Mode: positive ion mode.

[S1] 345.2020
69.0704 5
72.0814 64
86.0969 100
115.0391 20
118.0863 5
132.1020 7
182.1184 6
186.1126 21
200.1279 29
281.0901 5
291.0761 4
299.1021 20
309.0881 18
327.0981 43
Ion C16H29N2O6+, likely [M+H]+ of C16H28N2O6; structure open. Likely class: Carboxylic acids and derivatives. Elutes at 2.8 min.
Peak assignments: 200.1279 C10H18NO3+ | 186.1126 C9H16NO3+ | 182.1184 C10H16NO2+ | 132.1020 C6H14NO2+ | 118.0863 C5H12NO2+ | 115.0391 C5H7O3+ | 86.0969 C5H12N+ | 72.0814 C4H10N+ | 69.0704 C5H9+

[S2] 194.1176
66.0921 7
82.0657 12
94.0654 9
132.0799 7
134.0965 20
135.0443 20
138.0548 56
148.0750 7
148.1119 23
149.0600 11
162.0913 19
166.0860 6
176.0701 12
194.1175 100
The ion is C11H16NO2+. Elutes at 2.9 min.
Peak assignments: 194.1175 C11H16NO2+ precursor | 166.0860 C9H12NO2+ (loss of C2H4) | 162.0913 C10H12NO+ (loss of CH4O) | 149.0600 C9H9O2+ (loss of C2H7N) | 148.1119 C10H14N+ (loss of CH2O2) | 138.0548 C7H8NO2+ (loss of C4H8) | 135.0443 C8H7O2+ (loss of C3H9N) | 134.0965 C9H12N+ (loss of C2H4O2) | 94.0654 C6H8N+ | 82.0657 C5H8N+

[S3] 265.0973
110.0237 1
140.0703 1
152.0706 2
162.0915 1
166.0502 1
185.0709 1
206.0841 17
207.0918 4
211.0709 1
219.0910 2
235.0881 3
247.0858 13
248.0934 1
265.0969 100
Ion C16H13N2O2+, likely [M+H]+ of C16H12N2O2; structure open. Elutes at 2.7 min.
Peak assignments: 265.0969 C16H13N2O2+ precursor | 207.0918 C14H11N2+ (loss of C2H2O2) | 206.0841 C14H10N2+• | 185.0709 C11H9N2O+ (loss of C5H4O)
Possible structures for C16H12N2O2 [M+H]+ (probability): Perlolyrine, OCc1ccc(-c2nccc3c2[nH]c2ccccc23)o1 (0.45) | [2-(9H-pyrido[3,4-b]indol-1-yl)furan-3-yl]methanol, OCc1ccoc1-c1nccc2c1[nH]c1ccccc12 (0.25) | OCc1ccc(-c2nccc3[nH]c4ccccc4c23)o1 (0.06) | none of these (0.24)

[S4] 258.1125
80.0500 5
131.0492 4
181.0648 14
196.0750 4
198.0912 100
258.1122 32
The ion is C15H16NO3+. Elutes at 2.7 min.
Peak assignments: 258.1122 C15H16NO3+ precursor | 198.0912 C13H12NO+ (loss of C2H4O2) | 181.0648 C13H9O+ (loss of C2H7NO2) | 80.0500 C5H6N+

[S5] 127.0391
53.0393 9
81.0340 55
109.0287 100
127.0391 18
The ion is C6H7O3+. Elutes at 2.8 min.
Peak assignments: 127.0391 C6H7O3+ precursor | 109.0287 C6H5O2+ (loss of H2O) | 81.0340 C5H5O+ (loss of CH2O2) | 53.0393 C4H5+ (loss of C2H2O3)

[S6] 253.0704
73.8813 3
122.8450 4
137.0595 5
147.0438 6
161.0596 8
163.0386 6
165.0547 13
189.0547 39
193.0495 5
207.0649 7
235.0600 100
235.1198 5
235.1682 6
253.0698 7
Ion C12H13O6+, likely [M+H]+ of C12H12O6; structure open. Elutes at 2.6 min.
Peak assignments: 253.0698 C12H13O6+ precursor | 235.0600 C12H11O5+ (loss of H2O) | 207.0649 C11H11O4+ (loss of CH2O2) | 193.0495 C10H9O4+ (loss of C2H4O2) | 189.0547 C11H9O3+ (loss of CH2O2 + H2O) | 165.0547 C9H9O3+ (loss of C3H4O3) | 163.0386 C9H7O3+ (loss of C3H6O3) | 161.0596 C10H9O2+ (loss of C2H4O4) | 147.0438 C9H7O2+ | 137.0595 C8H9O2+

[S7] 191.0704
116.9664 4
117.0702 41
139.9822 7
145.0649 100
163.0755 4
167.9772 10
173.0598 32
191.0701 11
The ion is C11H11O3+. Elutes at 2.8 min.
Peak assignments: 191.0701 C11H11O3+ precursor | 173.0598 C11H9O2+ (loss of H2O) | 145.0649 C10H9O+ (loss of CH2O2) | 117.0702 C9H9+ (loss of C2H2O3)

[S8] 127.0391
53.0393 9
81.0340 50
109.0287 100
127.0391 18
The ion is C6H7O3+. Elutes at 2.7 min.
Peak assignments: 127.0391 C6H7O3+ precursor | 109.0287 C6H5O2+ (loss of H2O) | 81.0340 C5H5O+ (loss of CH2O2) | 53.0393 C4H5+ (loss of C2H2O3)

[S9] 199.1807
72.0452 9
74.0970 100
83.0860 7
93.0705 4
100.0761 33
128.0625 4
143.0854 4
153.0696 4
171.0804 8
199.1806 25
The ion is C11H23N2O+. Likely class: Organic carbonic acids and derivatives. Possibly formed in the source. Elutes at 2.8 min.
Peak assignments: 199.1806 C11H23N2O+ precursor | 100.0761 C5H10NO+ (loss of C6H13N) | 83.0860 C6H11+ | 74.0970 C4H12N+ | 72.0452 C3H6NO+

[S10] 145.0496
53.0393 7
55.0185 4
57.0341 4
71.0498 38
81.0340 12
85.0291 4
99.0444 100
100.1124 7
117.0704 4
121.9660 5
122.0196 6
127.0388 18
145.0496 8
The ion is C6H9O4+. Possibly formed in the source. Elutes at 2.8 min.
Peak assignments: 145.0496 C6H9O4+ precursor | 127.0388 C6H7O3+ (loss of H2O) | 99.0444 C5H7O2+ (loss of CH2O2) | 81.0340 C5H5O+ (loss of CH2O2 + H2O) | 71.0498 C4H7O+ (loss of C2H2O3) | 57.0341 C3H5O+ (loss of C3H4O3) | 55.0185 C3H3O+ (loss of C3H6O3) | 53.0393 C4H5+ (loss of C2H4O4)

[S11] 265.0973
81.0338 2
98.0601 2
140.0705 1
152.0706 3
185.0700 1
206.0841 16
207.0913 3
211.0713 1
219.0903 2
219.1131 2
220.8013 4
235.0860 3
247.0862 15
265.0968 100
Ion C16H13N2O2+, likely [M+H]+ of C16H12N2O2; structure open. Elutes at 2.9 min.
Peak assignments: 265.0968 C16H13N2O2+ precursor | 247.0862 C16H11N2O+ (loss of H2O) | 207.0913 C14H11N2+ (loss of C2H2O2) | 206.0841 C14H10N2+• | 81.0338 C5H5O+
Possible structures for C16H12N2O2 [M+H]+ (probability): Perlolyrine, OCc1ccc(-c2nccc3c2[nH]c2ccccc23)o1 (0.45) | [2-(9H-pyrido[3,4-b]indol-1-yl)furan-3-yl]methanol, OCc1ccoc1-c1nccc2c1[nH]c1ccccc12 (0.25) | OCc1ccc(-c2nccc3[nH]c4ccccc4c23)o1 (0.06) | none of these (0.24)

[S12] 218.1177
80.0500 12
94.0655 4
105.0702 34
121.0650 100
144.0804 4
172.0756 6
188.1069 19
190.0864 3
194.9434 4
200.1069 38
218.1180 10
Ion C13H16NO2+, likely [M+H]+ of C13H15NO2; structure open. Elutes at 2.9 min.
Peak assignments: 218.1180 C13H16NO2+ precursor | 200.1069 C13H14NO+ (loss of H2O) | 188.1069 C12H14NO+ (loss of CH2O) | 172.0756 C11H10NO+ (loss of C2H6O) | 121.0650 C8H9O+ (loss of C5H7NO) | 105.0702 C8H9+ | 94.0655 C6H8N+ | 80.0500 C5H6N+
Possible structures for C13H15NO2 [M+H]+ (probability): OCc1cccn1CCc1ccc(O)cc1 (in silico) (0.14) | [4-[[3-(hydroxymethyl)pyrrol-1-yl]methyl]phenyl]methanol, OCc1ccc(Cn2ccc(CO)c2)cc1 (0.05) | none of these (0.81)

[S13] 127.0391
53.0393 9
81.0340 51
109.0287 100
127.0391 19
The ion is C6H7O3+. Elutes at 2.6 min.
Peak assignments: 127.0391 C6H7O3+ precursor | 109.0287 C6H5O2+ (loss of H2O) | 81.0340 C5H5O+ (loss of CH2O2) | 53.0393 C4H5+ (loss of C2H2O3)

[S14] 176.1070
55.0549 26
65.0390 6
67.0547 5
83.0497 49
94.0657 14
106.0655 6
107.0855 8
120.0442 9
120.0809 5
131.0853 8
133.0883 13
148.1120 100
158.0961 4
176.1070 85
The ion is C11H14NO+. Elutes at 2.9 min.
Peak assignments: 176.1070 C11H14NO+ precursor | 158.0961 C11H12N+ (loss of H2O) | 148.1120 C10H14N+ (loss of CO) | 131.0853 C10H11+ (loss of CH3NO) | 120.0809 C8H10N+ (loss of C3H4O) | 120.0442 C7H6NO+ (loss of C4H8) | 107.0855 C8H11+ (loss of C3H3NO) | 106.0655 C7H8N+ (loss of C4H6O) | 94.0657 C6H8N+ (loss of C5H6O) | 83.0497 C5H7O+ (loss of C6H7N) | 67.0547 C5H7+ | 65.0390 C5H5+ | 55.0549 C4H7+

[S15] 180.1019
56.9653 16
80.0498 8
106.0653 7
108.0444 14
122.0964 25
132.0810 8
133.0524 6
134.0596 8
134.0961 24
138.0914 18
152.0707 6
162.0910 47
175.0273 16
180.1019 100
Ion C10H14NO2+, likely [M+H]+ of C10H13NO2; structure open. Elutes at 2.7 min.
Peak assignments: 180.1019 C10H14NO2+ precursor | 162.0910 C10H12NO+ (loss of H2O) | 152.0707 C8H10NO2+ (loss of C2H4) | 138.0914 C8H12NO+ (loss of C2H2O) | 134.0961 C9H12N+ (loss of CH2O2) | 134.0596 C8H8NO+ (loss of C2H6O) | 133.0524 C8H7NO+• | 132.0810 C9H10N+ (loss of CH4O2) | 122.0964 C8H12N+ (loss of C2H2O2) | 108.0444 C6H6NO+ (loss of C4H8O) | 106.0653 C7H8N+ (loss of C3H6O2) | 80.0498 C5H6N+

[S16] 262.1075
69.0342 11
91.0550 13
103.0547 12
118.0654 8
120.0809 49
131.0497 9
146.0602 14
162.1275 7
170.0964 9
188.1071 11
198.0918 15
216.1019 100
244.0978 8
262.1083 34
The ion is C14H16NO4+. Likely class: Carboxylic acids and derivatives. Elutes at 2.7 min.
Peak assignments: 262.1083 C14H16NO4+ precursor | 244.0978 C14H14NO3+ (loss of H2O) | 216.1019 C13H14NO2+ (loss of CH2O2) | 198.0918 C13H12NO+ (loss of CH2O2 + H2O) | 188.1071 C12H14NO+ (loss of C2H2O3) | 170.0964 C12H12N+ (loss of C2H4O4) | 162.1275 C11H16N+ (loss of C3O4) | 146.0602 C9H8NO+ | 131.0497 C9H7O+ | 120.0809 C8H10N+ | 118.0654 C8H8N+ | 103.0547 C8H7+ | 91.0550 C7H7+ | 69.0342 C4H5O+
Possible structures for C14H15NO4 [M+H]+ (probability): CC1CC(=O)N(C(Cc2ccccc2)C(=O)O)C1=O (0.16) | none of these (0.84)

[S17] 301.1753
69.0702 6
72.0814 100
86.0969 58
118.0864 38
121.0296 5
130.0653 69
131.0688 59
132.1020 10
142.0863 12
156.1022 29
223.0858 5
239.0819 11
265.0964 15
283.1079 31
Ion C14H25N2O5+, likely [M+H]+ of C14H24N2O5; structure open. Likely class: Carboxylic acids and derivatives. Elutes at 2.9 min.
Peak assignments: 156.1022 C8H14NO2+ | 142.0863 C7H12NO2+ | 132.1020 C6H14NO2+ | 130.0653 C9H8N+ | 121.0296 C7H5O2+ | 118.0864 C5H12NO2+ | 86.0969 C5H12N+ | 72.0814 C4H10N+ | 69.0702 C5H9+

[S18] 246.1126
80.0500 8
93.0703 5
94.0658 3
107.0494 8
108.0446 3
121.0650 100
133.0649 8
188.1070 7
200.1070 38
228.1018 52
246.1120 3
The ion is C14H16NO3+. Elutes at 2.8 min.
Peak assignments: 246.1120 C14H16NO3+ precursor | 228.1018 C14H14NO2+ (loss of H2O) | 200.1070 C13H14NO+ (loss of CH2O2) | 188.1070 C12H14NO+ (loss of C2H2O2) | 133.0649 C9H9O+ | 121.0650 C8H9O+ | 107.0494 C7H7O+ | 93.0703 C7H9+ | 80.0500 C5H6N+

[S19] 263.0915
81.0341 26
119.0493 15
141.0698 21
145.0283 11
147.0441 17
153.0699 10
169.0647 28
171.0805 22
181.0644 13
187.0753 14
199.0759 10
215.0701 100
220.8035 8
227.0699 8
The ion is C14H15O5+. Elutes at 2.8 min.
Peak assignments: 227.0699 C14H11O3+ (loss of 2 H2O) | 215.0701 C13H11O3+ (loss of CH4O2) | 199.0759 C13H11O2+ (loss of CH2O2 + H2O) | 187.0753 C12H11O2+ (loss of C2H4O3) | 181.0644 C13H9O+ (loss of CH6O4) | 171.0805 C12H11O+ (loss of C2H4O4) | 169.0647 C12H9O+ (loss of C2H6O4) | 153.0699 C12H9+ | 147.0441 C9H7O2+ | 145.0283 C9H5O2+ | 141.0698 C11H9+ | 119.0493 C8H7O+ | 81.0341 C5H5O+

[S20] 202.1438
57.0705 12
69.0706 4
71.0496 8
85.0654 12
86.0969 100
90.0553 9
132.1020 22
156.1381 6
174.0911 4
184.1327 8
Ion C10H20NO3+, likely [M+H]+ of C10H19NO3; structure open. Likely class: Carboxylic acids and derivatives. Elutes at 2.7 min.
Peak assignments: 184.1327 C10H18NO2+ (loss of H2O) | 156.1381 C9H18NO+ (loss of CH2O2) | 132.1020 C6H14NO2+ (loss of C4H6O) | 90.0553 C3H8NO2+ | 86.0969 C5H12N+ | 85.0654 C5H9O+ | 71.0496 C4H7O+ | 69.0706 C5H9+ | 57.0705 C4H9+

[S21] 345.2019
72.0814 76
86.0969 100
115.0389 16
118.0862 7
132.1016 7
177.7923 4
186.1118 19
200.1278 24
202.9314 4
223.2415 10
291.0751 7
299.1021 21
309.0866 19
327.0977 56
Ion C16H29N2O6+, likely [M+H]+ of C16H28N2O6; structure open. Likely class: Carboxylic acids and derivatives. Elutes at 2.7 min.
Peak assignments: 200.1278 C10H18NO3+ | 132.1016 C6H14NO2+ | 118.0862 C5H12NO2+ | 115.0389 C5H7O3+ | 86.0969 C5H12N+ | 72.0814 C4H10N+

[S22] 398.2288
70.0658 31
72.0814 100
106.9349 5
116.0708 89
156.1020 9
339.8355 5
Ion C19H32N3O6+, likely [M+H]+ of C19H31N3O6; structure open. Likely class: Carboxylic acids and derivatives. Elutes at 2.8 min.
Peak assignments: 156.1020 C8H14NO2+ | 116.0708 C5H10NO2+ | 72.0814 C4H10N+ | 70.0658 C4H8N+

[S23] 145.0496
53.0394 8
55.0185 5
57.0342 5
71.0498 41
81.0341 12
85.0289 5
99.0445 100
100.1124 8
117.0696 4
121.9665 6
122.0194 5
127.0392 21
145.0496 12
The ion is C6H9O4+. Possibly formed in the source. Elutes at 2.7 min.
Peak assignments: 145.0496 C6H9O4+ precursor | 127.0392 C6H7O3+ (loss of H2O) | 99.0445 C5H7O2+ (loss of CH2O2) | 85.0289 C4H5O2+ (loss of C2H4O2) | 81.0341 C5H5O+ (loss of CH2O2 + H2O) | 71.0498 C4H7O+ (loss of C2H2O3) | 57.0342 C3H5O+ (loss of C3H4O3) | 55.0185 C3H3O+ (loss of C3H6O3) | 53.0394 C4H5+ (loss of C2H4O4)

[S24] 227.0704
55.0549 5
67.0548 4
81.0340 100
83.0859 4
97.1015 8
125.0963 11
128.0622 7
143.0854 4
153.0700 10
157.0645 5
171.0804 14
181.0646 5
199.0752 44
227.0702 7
The ion is C14H11O3+. Elutes at 2.6 min.
Peak assignments: 227.0702 C14H11O3+ precursor | 199.0752 C13H11O2+ (loss of CO) | 181.0646 C13H9O+ (loss of CH2O2) | 171.0804 C12H11O+ (loss of C2O2) | 157.0645 C11H9O+ (loss of C3H2O2) | 153.0700 C12H9+ (loss of C2H2O3) | 143.0854 C11H11+ (loss of C3O3) | 81.0340 C5H5O+

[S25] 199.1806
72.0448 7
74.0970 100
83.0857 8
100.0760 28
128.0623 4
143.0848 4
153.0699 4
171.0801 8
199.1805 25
Ion C11H23N2O+, likely [M+H]+ of C11H22N2O; structure open. Likely class: Organic carbonic acids and derivatives. Elutes at 2.6 min.
Peak assignments: 199.1805 C11H23N2O+ precursor | 100.0760 C5H10NO+ (loss of C6H13N) | 83.0857 C6H11+ | 74.0970 C4H12N+ | 72.0448 C3H6NO+
Possible structures for C11H22N2O [M+H]+ (probability): 3-cyclohexyl-1,1-diethylurea, CCN(CC)C(=O)NC1CCCCC1 (0.20) | none of these (0.80)

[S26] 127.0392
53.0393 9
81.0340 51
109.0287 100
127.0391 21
The ion is C6H7O3+. Elutes at 2.8 min.
Peak assignments: 127.0391 C6H7O3+ precursor | 109.0287 C6H5O2+ (loss of H2O) | 81.0340 C5H5O+ (loss of CH2O2) | 53.0393 C4H5+ (loss of C2H2O3)

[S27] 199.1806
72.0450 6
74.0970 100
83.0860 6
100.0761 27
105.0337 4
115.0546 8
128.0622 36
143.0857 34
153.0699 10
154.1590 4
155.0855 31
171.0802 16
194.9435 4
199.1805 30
The ion is C11H23N2O+. Likely class: Organic carbonic acids and derivatives. Possibly formed in the source. Elutes at 2.9 min.
Peak assignments: 199.1805 C11H23N2O+ precursor | 154.1590 C10H20N+ (loss of CH3NO) | 100.0761 C5H10NO+ (loss of C6H13N) | 83.0860 C6H11+ | 74.0970 C4H12N+ | 72.0450 C3H6NO+

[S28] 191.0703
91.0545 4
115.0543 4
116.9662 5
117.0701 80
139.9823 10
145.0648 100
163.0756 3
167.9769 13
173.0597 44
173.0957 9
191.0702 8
The ion is C11H11O3+. Elutes at 2.9 min.
Peak assignments: 191.0702 C11H11O3+ precursor | 173.0597 C11H9O2+ (loss of H2O) | 145.0648 C10H9O+ (loss of CH2O2) | 117.0701 C9H9+ (loss of C2H2O3) | 115.0543 C9H7+ (loss of C2H4O3) | 91.0545 C7H7+

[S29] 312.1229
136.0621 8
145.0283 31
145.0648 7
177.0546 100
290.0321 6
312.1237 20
The ion is C18H18NO4+. Elutes at 2.7 min.
Peak assignments: 312.1237 C18H18NO4+ precursor | 177.0546 C10H9O3+ | 145.0648 C10H9O+ | 145.0283 C9H5O2+

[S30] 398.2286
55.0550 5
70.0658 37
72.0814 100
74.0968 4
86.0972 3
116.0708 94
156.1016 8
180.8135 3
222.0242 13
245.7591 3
Ion C19H32N3O6+, likely [M+H]+ of C19H31N3O6; structure open. Likely class: Carboxylic acids and derivatives. Elutes at 2.9 min.
Peak assignments: 156.1016 C8H14NO2+ | 116.0708 C5H10NO2+ | 72.0814 C4H10N+ | 70.0658 C4H8N+ | 55.0550 C4H7+

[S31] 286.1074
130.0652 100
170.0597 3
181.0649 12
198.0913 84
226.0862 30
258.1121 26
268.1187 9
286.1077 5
The ion is C16H16NO4+. Elutes at 2.6 min.
Peak assignments: 286.1077 C16H16NO4+ precursor | 258.1121 C15H16NO3+ (loss of CO) | 226.0862 C14H12NO2+ (loss of C2H4O2) | 198.0913 C13H12NO+ (loss of C3H4O3) | 181.0649 C13H9O+ | 130.0652 C9H8N+

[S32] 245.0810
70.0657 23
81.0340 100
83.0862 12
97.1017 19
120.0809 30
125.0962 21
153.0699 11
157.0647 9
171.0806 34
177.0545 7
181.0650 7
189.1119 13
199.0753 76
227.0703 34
Ion C14H13O4+; neutral C14H12O4, RDBE 9; structure open. Elutes at 2.6 min.
Peak assignments: 227.0703 C14H11O3+ (loss of H2O) | 199.0753 C13H11O2+ (loss of CH2O2) | 181.0650 C13H9O+ (loss of CH2O2 + H2O) | 177.0545 C10H9O3+ (loss of C4H4O) | 171.0806 C12H11O+ (loss of C2H2O3) | 157.0647 C11H9O+ (loss of C3H4O3) | 153.0699 C12H9+ (loss of C2H4O4) | 81.0340 C5H5O+

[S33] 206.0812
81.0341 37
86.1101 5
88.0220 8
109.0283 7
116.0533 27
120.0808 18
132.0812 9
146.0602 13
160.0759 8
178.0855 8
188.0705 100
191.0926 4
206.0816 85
The ion is C11H12NO3+. Elutes at 2.7 min.
Peak assignments: 206.0816 C11H12NO3+ precursor | 188.0705 C11H10NO2+ (loss of H2O) | 160.0759 C10H10NO+ (loss of CH2O2) | 146.0602 C9H8NO+ (loss of C2H4O2) | 132.0812 C9H10N+ (loss of C2H2O3) | 120.0808 C8H10N+ (loss of C3H2O3) | 109.0283 C6H5O2+ (loss of C5H7NO) | 81.0341 C5H5O+

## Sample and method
The study covers: Botrytis cinerea, Bacillus subtilis
Mass spectrometer: Q Exactive HF
Study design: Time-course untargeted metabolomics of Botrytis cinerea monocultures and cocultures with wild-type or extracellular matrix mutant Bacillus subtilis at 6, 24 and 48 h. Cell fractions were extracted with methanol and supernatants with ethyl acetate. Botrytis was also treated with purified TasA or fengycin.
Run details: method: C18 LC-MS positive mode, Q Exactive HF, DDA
Dataset: Botrytis-Bacillus - Interaction
Tags: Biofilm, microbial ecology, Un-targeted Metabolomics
